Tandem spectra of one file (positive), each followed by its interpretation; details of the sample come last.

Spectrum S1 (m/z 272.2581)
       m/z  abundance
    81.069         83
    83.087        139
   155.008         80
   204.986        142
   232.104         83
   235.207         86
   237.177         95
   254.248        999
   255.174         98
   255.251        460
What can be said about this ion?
The ion is C16H34NO2+. Retention time: 6.0 min.
Peaks: m/z 254.248 C16H32NO+ loss of H2O; m/z 81.069 C6H9+

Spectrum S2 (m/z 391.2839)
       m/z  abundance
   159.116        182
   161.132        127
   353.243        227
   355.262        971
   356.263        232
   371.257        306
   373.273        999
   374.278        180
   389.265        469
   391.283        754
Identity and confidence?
The ion is C24H39O4+. Retention time: 6.1 min.
Peaks: m/z 391.283 C24H39O4+ (precursor); m/z 373.273 C24H37O3+ loss of H2O; m/z 355.262 C24H35O2+ loss of 2 H2O; m/z 161.132 C12H17+

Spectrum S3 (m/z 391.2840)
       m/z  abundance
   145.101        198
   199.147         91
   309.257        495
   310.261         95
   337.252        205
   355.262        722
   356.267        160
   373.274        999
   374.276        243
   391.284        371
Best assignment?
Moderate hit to 12-Ketolithocholic acid, CC(CCC(=O)O)C1CCC2C3CCC4CC(O)CCC4(C)C3CC(=O)C12C; C24H38O4 as [M+H]+. The formula is firmer than the structure. Retention time: 6.2 min.
Peaks: m/z 391.284 C24H39O4+ (precursor); m/z 373.274 C24H37O3+ loss of H2O; m/z 355.262 C24H35O2+ loss of 2 H2O; m/z 337.252 C24H33O+ loss of 3 H2O; m/z 309.257 C23H33+ loss of CH6O4; m/z 199.147 C15H19+; m/z 145.101 C11H13+

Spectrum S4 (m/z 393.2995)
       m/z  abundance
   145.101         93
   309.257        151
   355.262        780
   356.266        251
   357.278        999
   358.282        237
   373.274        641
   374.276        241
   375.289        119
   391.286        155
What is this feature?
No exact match. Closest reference: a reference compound, CC(CCC(=O)OCC(O)C(O)C(O)C(O)CO)C1CCC2C3CCC4CC(O)CCC4(C)C3CC(=O)C12C ([M+H]+ 555.3528), shifted by -162.0528 (-C6H10O5). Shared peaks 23, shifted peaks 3. That gives C24H40O4 ([M+H]+). The scaffold is a hypothesis. Retention time: 6.4 min.
Peaks: m/z 375.289 C24H39O3+ loss of H2O; m/z 357.278 C24H37O2+ loss of 2 H2O; m/z 309.257 C23H33+ loss of CH8O4; m/z 145.101 C11H13+

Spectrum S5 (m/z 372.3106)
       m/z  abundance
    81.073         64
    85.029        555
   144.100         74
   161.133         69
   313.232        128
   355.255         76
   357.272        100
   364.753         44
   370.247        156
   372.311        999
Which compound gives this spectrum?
The ion is C21H42NO4+. Retention time: 7.1 min.
Peaks: m/z 372.311 C21H42NO4+ (precursor); m/z 161.133 C12H17+; m/z 85.029 C4H5O2+

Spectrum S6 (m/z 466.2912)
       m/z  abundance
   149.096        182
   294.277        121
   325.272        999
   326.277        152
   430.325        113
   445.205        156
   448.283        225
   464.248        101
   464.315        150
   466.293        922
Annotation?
Level 3: LPE 17:1 | C22H44NO7P | [M+H]+. Retention time: 7.2 min.
Peaks: m/z 466.293 C22H45NO7P+ (precursor); m/z 448.283 C22H43NO6P+ loss of H2O; m/z 149.096 C10H13O+

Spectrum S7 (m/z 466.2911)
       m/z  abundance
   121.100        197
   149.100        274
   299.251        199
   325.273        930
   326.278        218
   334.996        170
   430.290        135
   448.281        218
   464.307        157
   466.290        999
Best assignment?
Fragments are those of a lysophosphatidylethanolamine. Mass fits LPE 17:1, C22H44NO7P, as [M+H]+. Retention time: 7.2 min.
Peaks: m/z 466.290 C22H45NO7P+ (precursor); m/z 448.281 C22H43NO6P+ loss of H2O; m/z 325.273 C20H37O3+

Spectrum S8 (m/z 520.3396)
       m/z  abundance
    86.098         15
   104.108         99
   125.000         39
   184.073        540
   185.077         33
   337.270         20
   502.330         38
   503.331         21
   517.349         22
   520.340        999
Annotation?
LPC 18:2, C26H50NO7P, [M+H]+; lysophosphatidylcholine by its class-specific fragments. Retention time: 7.2 min.
Peaks: m/z 520.340 C26H51NO7P+ (precursor); m/z 502.330 C26H49NO6P+ loss of H2O; m/z 184.073 C5H15NO4P+; m/z 125.000 C2H6O4P+

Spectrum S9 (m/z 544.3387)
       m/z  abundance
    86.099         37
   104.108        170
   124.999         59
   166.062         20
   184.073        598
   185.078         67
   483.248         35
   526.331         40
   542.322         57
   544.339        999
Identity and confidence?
Level 3: LPC 20:4 | C28H50NO7P | [M+H]+. Retention time: 7.2 min.
Peaks: m/z 544.339 C28H51NO7P+ (precursor); m/z 526.331 C28H49NO6P+ loss of H2O; m/z 184.073 C5H15NO4P+; m/z 124.999 C2H6O4P+

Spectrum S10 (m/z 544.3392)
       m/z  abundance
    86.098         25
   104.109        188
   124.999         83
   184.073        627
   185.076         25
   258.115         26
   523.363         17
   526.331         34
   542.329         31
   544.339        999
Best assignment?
Lipid: LPC 20:4 (C28H50NO7P, [M+H]+). Retention time: 7.3 min.
Peaks: m/z 544.339 C28H51NO7P+ (precursor); m/z 526.331 C28H49NO6P+ loss of H2O; m/z 184.073 C5H15NO4P+; m/z 124.999 C2H6O4P+

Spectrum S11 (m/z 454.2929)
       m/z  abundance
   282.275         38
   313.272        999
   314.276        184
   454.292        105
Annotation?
Level 3: LPE 16:0 | C21H44NO7P | [M+H]+. Retention time: 7.3 min.

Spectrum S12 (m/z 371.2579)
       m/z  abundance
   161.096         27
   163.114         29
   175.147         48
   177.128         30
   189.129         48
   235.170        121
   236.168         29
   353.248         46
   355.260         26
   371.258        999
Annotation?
The ion is C24H35O3+. Retention time: 7.3 min.
Peaks: m/z 371.258 C24H35O3+ (precursor); m/z 353.248 C24H33O2+ loss of H2O; m/z 235.170 C15H23O2+; m/z 177.128 C12H17O+; m/z 175.147 C13H19+; m/z 161.096 C11H13O+

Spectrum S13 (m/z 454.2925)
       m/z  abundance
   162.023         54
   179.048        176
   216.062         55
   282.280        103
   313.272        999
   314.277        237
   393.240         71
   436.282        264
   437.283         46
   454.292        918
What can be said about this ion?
Lipid: LPE 16:0 (C21H44NO7P, [M+H]+). Retention time: 7.4 min.
Peaks: m/z 454.292 C21H45NO7P+ (precursor); m/z 436.282 C21H43NO6P+ loss of H2O; m/z 393.240 C19H38O6P+ loss of C2H7NO; m/z 282.280 C18H36NO+

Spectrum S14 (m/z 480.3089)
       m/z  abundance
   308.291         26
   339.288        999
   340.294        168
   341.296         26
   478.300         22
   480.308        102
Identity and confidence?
lysophosphatidylethanolamine; LPE 18:1; C23H46NO7P; [M+H]+. Retention time: 7.5 min.

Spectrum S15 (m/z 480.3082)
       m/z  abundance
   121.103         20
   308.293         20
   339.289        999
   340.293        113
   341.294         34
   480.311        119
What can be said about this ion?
Lipid: LPE 18:1 (C23H46NO7P, [M+H]+). Retention time: 7.5 min.
Peaks: m/z 480.311 C23H47NO7P+ (precursor); m/z 339.289 C21H39O3+

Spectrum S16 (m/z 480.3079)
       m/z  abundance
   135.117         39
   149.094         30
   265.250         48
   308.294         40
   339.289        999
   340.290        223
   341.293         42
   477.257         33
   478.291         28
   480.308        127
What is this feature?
lysophosphatidylethanolamine; LPE 18:1; C23H46NO7P; [M+H]+. Retention time: 7.6 min.
Peaks: m/z 480.308 C23H47NO7P+ (precursor); m/z 339.289 C21H39O3+

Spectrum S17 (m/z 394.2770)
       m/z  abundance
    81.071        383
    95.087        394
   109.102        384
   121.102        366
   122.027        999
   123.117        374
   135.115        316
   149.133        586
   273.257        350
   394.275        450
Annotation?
Ion C23H40NO2S+, likely [M+H]+ of C23H39NO2S; structure open. Retention time: 7.6 min.
Chance of each structure for C23H39NO2S [M+H]+: 0.45 S-geranylgeranyl-cysteine, CC(C)=CCCC(C)=CCCC(C)=CCCC(C)=CCSCC(N)C(=O)O; 0.06 CC(C)=CCCC(C)=CCC(C=C(C)CCC=C(C)C)SCC(N)C(=O)O; 0.06 CC(C)=CCCC(C)=CCCC(C)=CCCC(C)=CCNC(CS)C(=O)O; 0.43 none of these
Peaks: m/z 394.275 C23H40NO2S+ (precursor); m/z 273.257 C20H33+; m/z 149.133 C11H17+; m/z 123.117 C9H15+; m/z 122.027 C3H8NO2S+; m/z 121.102 C9H13+; m/z 109.102 C8H13+

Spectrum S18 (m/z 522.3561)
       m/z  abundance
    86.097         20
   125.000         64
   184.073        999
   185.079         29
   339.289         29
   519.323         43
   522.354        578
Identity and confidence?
The ion is C26H53NO7P+. Class: Glycerophospholipids. Retention time: 7.6 min.
Peaks: m/z 522.354 C26H53NO7P+ (precursor); m/z 184.073 C5H15NO4P+; m/z 125.000 C2H6O4P+

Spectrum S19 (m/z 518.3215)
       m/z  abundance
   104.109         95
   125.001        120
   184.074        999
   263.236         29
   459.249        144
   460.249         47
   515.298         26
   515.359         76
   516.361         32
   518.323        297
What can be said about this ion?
The ion is C24H50NNaO7P+. Retention time: 7.6 min.
Peaks: m/z 518.323 C24H50NNaO7P+ (precursor); m/z 459.249 C21H41NaO7P+ loss of C3H9N

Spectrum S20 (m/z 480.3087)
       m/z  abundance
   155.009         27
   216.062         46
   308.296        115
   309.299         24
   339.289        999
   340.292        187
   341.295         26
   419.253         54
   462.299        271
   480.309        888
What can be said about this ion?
lysophosphatidylethanolamine; LPE 18:1; C23H46NO7P; [M+H]+. Retention time: 7.7 min.
Peaks: m/z 480.309 C23H47NO7P+ (precursor); m/z 462.299 C23H45NO6P+ loss of H2O; m/z 339.289 C21H39O3+; m/z 308.296 C20H38NO+

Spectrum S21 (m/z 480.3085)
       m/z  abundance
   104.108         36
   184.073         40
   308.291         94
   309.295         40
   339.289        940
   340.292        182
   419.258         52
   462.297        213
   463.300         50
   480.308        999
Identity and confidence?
[M+H]+ of LPE 18:1, C23H46NO7P (rule-based lipid annotation). Retention time: 7.7 min.
Peaks: m/z 480.308 C23H47NO7P+ (precursor); m/z 462.297 C23H45NO6P+ loss of H2O; m/z 339.289 C21H39O3+

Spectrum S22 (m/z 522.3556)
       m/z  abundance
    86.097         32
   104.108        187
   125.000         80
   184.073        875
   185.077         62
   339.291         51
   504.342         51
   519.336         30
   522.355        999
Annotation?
lysophosphatidylcholine; LPC 18:1; C26H52NO7P; [M+H]+. Retention time: 7.7 min.
Peaks: m/z 522.355 C26H53NO7P+ (precursor); m/z 339.291 C21H39O3+; m/z 184.073 C5H15NO4P+; m/z 125.000 C2H6O4P+; m/z 104.108 C5H14NO+

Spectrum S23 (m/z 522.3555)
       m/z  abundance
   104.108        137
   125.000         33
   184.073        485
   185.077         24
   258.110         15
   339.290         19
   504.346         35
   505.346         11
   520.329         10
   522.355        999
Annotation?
lysophosphatidylcholine; LPC 18:1; C26H52NO7P; [M+H]+. The chain is known only by its carbons and double bonds. Retention time: 7.8 min.
Peaks: m/z 522.355 C26H53NO7P+ (precursor); m/z 504.346 C26H51NO6P+ loss of H2O; m/z 184.073 C5H15NO4P+; m/z 125.000 C2H6O4P+; m/z 104.108 C5H14NO+

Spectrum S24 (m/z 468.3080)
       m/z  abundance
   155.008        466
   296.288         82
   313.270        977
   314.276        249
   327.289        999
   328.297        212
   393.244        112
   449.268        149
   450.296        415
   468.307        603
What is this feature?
[M+H]+ of LPE 17:0, C22H46NO7P (rule-based lipid annotation). Retention time: 7.8 min.
Peaks: m/z 468.307 C22H47NO7P+ (precursor); m/z 327.289 C20H39O3+

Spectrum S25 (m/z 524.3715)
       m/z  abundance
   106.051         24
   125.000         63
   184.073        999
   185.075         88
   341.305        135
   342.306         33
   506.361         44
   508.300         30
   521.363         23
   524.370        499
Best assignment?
The ion is C26H55NO7P+. Retention time: 8.2 min.
Peaks: m/z 524.370 C26H55NO7P+ (precursor); m/z 506.361 C26H53NO6P+ loss of H2O; m/z 341.305 C21H41O3+; m/z 184.073 C5H15NO4P+; m/z 125.000 C2H6O4P+

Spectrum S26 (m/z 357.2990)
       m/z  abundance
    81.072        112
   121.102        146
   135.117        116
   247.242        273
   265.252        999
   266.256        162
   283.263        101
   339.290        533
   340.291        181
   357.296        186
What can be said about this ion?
[M+H]+ of C21H40O4. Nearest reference: MG 18:1; the fit is partial. Retention time: 8.4 min.
Peaks: m/z 357.296 C21H41O4+ (precursor); m/z 339.290 C21H39O3+ loss of H2O; m/z 283.263 C18H35O2+ loss of C3H6O2; m/z 265.252 C18H33O+ loss of C3H8O3; m/z 247.242 C18H31+; m/z 135.117 C10H15+

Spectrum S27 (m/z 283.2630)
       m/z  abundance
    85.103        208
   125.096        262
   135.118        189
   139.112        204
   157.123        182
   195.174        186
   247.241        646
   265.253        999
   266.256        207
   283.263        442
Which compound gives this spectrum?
The ion is C18H35O2+. Retention time: 8.4 min.
Peaks: m/z 283.263 C18H35O2+ (precursor); m/z 265.253 C18H33O+ loss of H2O; m/z 247.241 C18H31+ loss of 2 H2O; m/z 195.174 C13H23O+ loss of C5H12O; m/z 157.123 C9H17O2+; m/z 139.112 C9H15O+; m/z 135.118 C10H15+; m/z 125.096 C8H13O+

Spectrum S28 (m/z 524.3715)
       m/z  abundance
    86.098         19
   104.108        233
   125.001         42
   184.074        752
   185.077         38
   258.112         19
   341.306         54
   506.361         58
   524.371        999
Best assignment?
lysophosphatidylcholine; LPC 18:0; C26H54NO7P; [M+H]+. Retention time: 8.4 min.
Peaks: m/z 524.371 C26H55NO7P+ (precursor); m/z 506.361 C26H53NO6P+ loss of H2O; m/z 341.306 C21H41O3+; m/z 184.074 C5H15NO4P+; m/z 125.001 C2H6O4P+; m/z 104.108 C5H14NO+

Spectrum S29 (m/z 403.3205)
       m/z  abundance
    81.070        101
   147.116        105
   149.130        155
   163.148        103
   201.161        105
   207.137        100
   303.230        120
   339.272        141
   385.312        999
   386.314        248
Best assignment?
The ion is C26H43O3+. Class: Steroids and steroid derivatives. Retention time: 8.6 min.
Peaks: m/z 385.312 C26H41O2+ loss of H2O; m/z 207.137 C13H19O2+; m/z 163.148 C12H19+; m/z 81.070 C6H9+

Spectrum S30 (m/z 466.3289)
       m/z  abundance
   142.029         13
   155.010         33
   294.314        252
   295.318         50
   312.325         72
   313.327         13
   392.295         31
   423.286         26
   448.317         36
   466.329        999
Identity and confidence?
LPE O-18:1, C23H48NO6P, [M+H]+ (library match). Retention time: 8.6 min.
Peaks: m/z 466.329 C23H49NO6P+ (precursor); m/z 312.325 C20H42NO+; m/z 155.010 C3H8O5P+

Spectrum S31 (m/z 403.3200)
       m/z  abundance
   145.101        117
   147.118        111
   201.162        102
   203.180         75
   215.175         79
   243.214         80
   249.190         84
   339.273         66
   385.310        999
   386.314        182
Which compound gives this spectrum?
The ion is C26H43O3+. Retention time: 8.6 min.
Peaks: m/z 385.310 C26H41O2+ loss of H2O; m/z 203.180 C15H23+; m/z 147.118 C11H15+; m/z 145.101 C11H13+

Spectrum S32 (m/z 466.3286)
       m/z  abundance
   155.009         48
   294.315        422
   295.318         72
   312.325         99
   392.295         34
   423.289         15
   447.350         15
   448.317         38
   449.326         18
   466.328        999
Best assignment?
Ion C23H49NO6P+, likely [M+H]+ of C23H48NO6P; structure open. Retention time: 8.6 min.
Chance of each structure for C23H48NO6P [M+H]+: 0.09 CCCCCCCCC=CCCCCCCCCNCCOP(=O)(O)OCC(O)CO (in silico); 0.91 none of these
Peaks: m/z 466.328 C23H49NO6P+ (precursor); m/z 448.317 C23H47NO5P+ loss of H2O; m/z 312.325 C20H42NO+; m/z 294.315 C20H40N+

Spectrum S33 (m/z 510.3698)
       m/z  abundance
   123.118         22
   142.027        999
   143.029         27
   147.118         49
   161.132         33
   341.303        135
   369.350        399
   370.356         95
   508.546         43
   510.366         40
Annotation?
[M+H]+ of C29H52NO4P; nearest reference CC(C)CCCC(C)C1CCC2C3CC=C4CC(OP(=O)(O)OCCN)CCC4(C)C3CCC12C, or a close isomer. Retention time: 9.2 min.
Peaks: m/z 510.366 C29H53NO4P+ (precursor); m/z 369.350 C27H45+; m/z 161.132 C12H17+; m/z 147.118 C11H15+; m/z 142.027 C2H9NO4P+; m/z 123.118 C9H15+

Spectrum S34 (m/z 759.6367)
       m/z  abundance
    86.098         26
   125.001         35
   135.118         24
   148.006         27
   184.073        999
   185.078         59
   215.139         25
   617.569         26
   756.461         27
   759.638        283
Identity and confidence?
SM 38:1;O2, C43H87N2O6P, [M+H]+; sphingomyelin by its class-specific fragments. Retention time: 10.2 min.
Peaks: m/z 759.638 C43H88N2O6P+ (precursor); m/z 184.073 C5H15NO4P+

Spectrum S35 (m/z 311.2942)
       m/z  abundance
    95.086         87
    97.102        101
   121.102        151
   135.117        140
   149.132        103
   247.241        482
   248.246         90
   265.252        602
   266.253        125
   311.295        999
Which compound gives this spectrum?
Ion C20H39O2+, likely [M+H]+ of C20H38O2; structure open. Retention time: 10.3 min.
Peaks: m/z 311.295 C20H39O2+ (precursor); m/z 265.252 C18H33O+ loss of C2H6O; m/z 247.241 C18H31+ loss of C2H8O2; m/z 149.132 C11H17+; m/z 135.117 C10H15+; m/z 121.102 C9H13+; m/z 97.102 C7H13+; m/z 95.086 C7H11+

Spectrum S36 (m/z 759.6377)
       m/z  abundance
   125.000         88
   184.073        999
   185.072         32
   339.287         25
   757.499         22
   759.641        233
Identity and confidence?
Lipid: SM 38:1;O2 (C43H87N2O6P, [M+H]+). Retention time: 10.8 min.
Peaks: m/z 759.641 C43H88N2O6P+ (precursor); m/z 184.073 C5H15NO4P+; m/z 125.000 C2H6O4P+

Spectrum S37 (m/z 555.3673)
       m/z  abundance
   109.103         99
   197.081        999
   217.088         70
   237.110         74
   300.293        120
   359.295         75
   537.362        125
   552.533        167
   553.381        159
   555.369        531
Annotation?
The ion is C34H51O6+. Retention time: 11.0 min.
Peaks: m/z 555.369 C34H51O6+ (precursor); m/z 359.295 C24H39O2+; m/z 197.081 C10H13O4+

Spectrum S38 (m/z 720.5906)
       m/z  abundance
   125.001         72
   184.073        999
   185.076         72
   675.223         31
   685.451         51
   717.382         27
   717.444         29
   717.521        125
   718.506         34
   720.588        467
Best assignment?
Level 3: PC O-32:0 | C40H82NO7P | [M+H]+. Retention time: 11.0 min.
Peaks: m/z 720.588 C40H83NO7P+ (precursor); m/z 184.073 C5H15NO4P+

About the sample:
Source: Mus musculus
Mass spectrometer: maXis
Time: 5 months
Strain: FVB
Material: feces
Extract: ethanol-water (9:1)
Treatment: high-fat diet
Health: NASH driven HCC, TGFbrko
Antibiotics: none
Method: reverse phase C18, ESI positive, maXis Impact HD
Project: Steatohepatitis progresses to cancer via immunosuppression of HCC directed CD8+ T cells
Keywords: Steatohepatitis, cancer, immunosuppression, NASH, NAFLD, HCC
